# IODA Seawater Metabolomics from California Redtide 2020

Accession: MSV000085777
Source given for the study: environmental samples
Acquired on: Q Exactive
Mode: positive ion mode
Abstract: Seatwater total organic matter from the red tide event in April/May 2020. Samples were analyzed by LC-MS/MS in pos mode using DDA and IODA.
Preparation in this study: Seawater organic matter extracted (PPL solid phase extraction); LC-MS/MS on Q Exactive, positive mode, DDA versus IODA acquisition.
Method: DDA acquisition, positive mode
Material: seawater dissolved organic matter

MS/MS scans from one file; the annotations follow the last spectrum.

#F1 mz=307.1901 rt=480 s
<81.0704, 19> C6H9+|<93.0703, 14> C7H9+|<95.0860, 18> C7H11+|<99.0445, 14> C5H7O2+|<107.0858, 18> C8H11+|<109.0651, 25> C7H9O+ loss of C11H18O3|<109.1014, 14> C8H13+ loss of C10H14O4|<119.0858, 25> C9H11+ loss of C9H16O4|<121.1014, 14>|<131.0856, 14>|<133.1013, 14>|<145.1012, 17>|<147.0804, 14> C10H11O+ loss of C8H16O3|<159.1168, 16> C12H15+ loss of C6H12O4|<161.0961, 14> C11H13O+ loss of C7H14O3|<173.0960, 15> C12H13O+ loss of C6H14O3|<187.1117, 18> C13H15O+ loss of C5H12O3|<189.1272, 16> C13H17O+ loss of C5H10O3|<201.1274, 13> C14H17O+ loss of C4H10O3|<215.1068, 15>|<229.1226, 20> C15H17O2+ loss of C3H10O2|<231.1378, 13> C15H19O2+ loss of C3H8O2|<247.1323, 23> C15H19O3+ loss of C3H8O|<271.1696, 15> C18H23O2+ loss of 2 H2O|<275.1281, 17>|<289.1440, 16>|<289.1799, 60> C18H25O3+ loss of H2O|<307.1899, 100> C18H27O4+ (precursor)
#F2 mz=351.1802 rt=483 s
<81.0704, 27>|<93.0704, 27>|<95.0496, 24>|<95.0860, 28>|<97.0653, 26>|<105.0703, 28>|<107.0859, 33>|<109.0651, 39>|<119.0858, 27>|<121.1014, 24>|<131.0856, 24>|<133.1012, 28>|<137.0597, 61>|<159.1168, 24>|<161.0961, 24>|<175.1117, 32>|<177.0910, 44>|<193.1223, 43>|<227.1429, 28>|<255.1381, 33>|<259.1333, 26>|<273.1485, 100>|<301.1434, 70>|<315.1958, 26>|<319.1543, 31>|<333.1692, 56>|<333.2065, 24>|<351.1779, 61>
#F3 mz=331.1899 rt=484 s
<81.0705, 26> C6H9+|<93.0704, 22> C7H9+|<95.0496, 20> C6H7O+|<95.0860, 19> C7H11+|<105.0703, 29> C8H9+|<107.0859, 48> C8H11+|<109.0651, 23> C7H9O+|<109.1015, 21> C8H13+|<119.0857, 26> C9H11+|<121.0650, 18> C8H9O+|<125.0963, 37> C8H13O+|<131.0857, 19>|<133.1012, 27>|<135.0806, 19>|<143.0855, 19> C11H11+ loss of C9H16O4|<145.1011, 21>|<147.0806, 23> C10H11O+ loss of C10H16O3|<149.0963, 19> C10H13O+ loss of C10H14O3|<157.1012, 21> C12H13+ loss of C8H14O4|<159.0807, 19> C11H11O+ loss of C9H16O3|<161.0961, 25> C11H13O+ loss of C9H14O3|<207.1008, 25> C12H15O3+ loss of C8H12O|<211.1117, 20> C15H15O+ loss of C5H12O3|<271.1339, 18> C17H19O3+ loss of C3H8O|<285.1852, 18> C19H25O2+ loss of CH2O2|<313.1437, 23>|<313.1800, 41> C20H25O3+ loss of H2O|<331.1900, 100> C20H27O4+ (precursor)
#F4 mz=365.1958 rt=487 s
<79.0548, 31> C6H7+|<81.0705, 52> C6H9+|<89.0425, 81>|<93.0704, 38> C7H9+|<95.0860, 31> C7H11+|<105.0703, 48> C8H9+|<107.0858, 38> C8H11+|<109.0651, 39> C7H9O+|<109.1015, 30> C8H13+|<119.0858, 46> C9H11+|<131.0856, 37>|<133.1014, 36>|<135.0806, 34>|<145.1012, 38>|<147.0806, 31> C10H11O+|<157.1011, 33> C12H13+|<177.0910, 48> C11H13O2+ loss of C9H16O4|<189.0912, 30> C12H13O2+ loss of C8H16O4|<227.1430, 35> C16H19O+ loss of C4H10O5|<255.1380, 34> C17H19O2+ loss of C3H10O4|<273.1484, 100> C17H21O3+ loss of C3H8O3|<287.1642, 29> C18H23O3+ loss of C2H6O3|<301.1435, 53> C18H21O4+ loss of C2H8O2|<305.1747, 39> C18H25O4+ loss of C2H4O2|<329.1740, 31> C20H25O4+ loss of 2 H2O|<333.1695, 58> C19H25O5+ loss of CH4O|<347.1851, 41> C20H27O5+ loss of H2O|<365.1971, 55> C20H29O6+ (precursor)
#F5 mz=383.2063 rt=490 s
<81.0704, 10> C6H9+|<93.0704, 10> C7H9+|<95.0861, 9> C7H11+|<97.0652, 11> C6H9O+|<105.0702, 10> C8H9+|<107.0859, 10> C8H11+|<109.0651, 12> C7H9O+|<123.0806, 9> C8H11O+|<129.0911, 23> C7H13O2+|<131.0857, 9>|<133.1013, 9>|<145.1012, 9>|<159.0804, 10> C11H11O+|<177.0910, 33> C11H13O2+|<185.0962, 9> C13H13O+ loss of C7H18O6|<189.0909, 12> C12H13O2+ loss of C8H18O5|<205.0855, 9> C12H13O3+ loss of C8H18O4|<227.1429, 18>|<245.1537, 13> C16H21O2+ loss of C4H10O5|<255.1380, 20> C17H19O2+ loss of C3H12O5|<273.1484, 100> C17H21O3+ loss of C3H10O4|<283.1328, 12> C18H19O3+ loss of C2H12O4|<301.1435, 63> C18H21O4+ loss of C2H10O3|<305.1751, 20> C18H25O4+ loss of C2H6O3|<319.1540, 9> C18H23O5+ loss of C2H8O2|<333.1697, 62> C19H25O5+ loss of CH6O2|<351.1811, 20> C19H27O6+ loss of CH4O|<365.1969, 11> C20H29O6+ loss of H2O

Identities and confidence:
F1 (307.1901): Ion formula C18H27O4+; adduct and structure open. (p = 1.00)
F2 (351.1802): No confident match or formula.
F3 (331.1899): Ion formula C20H27O4+; adduct and structure open.
F4 (365.1958): Ion formula C20H29O6+; adduct and structure open. (p = 1.00)
F5 (383.2063): Ion formula C20H31O7+; adduct and structure open.
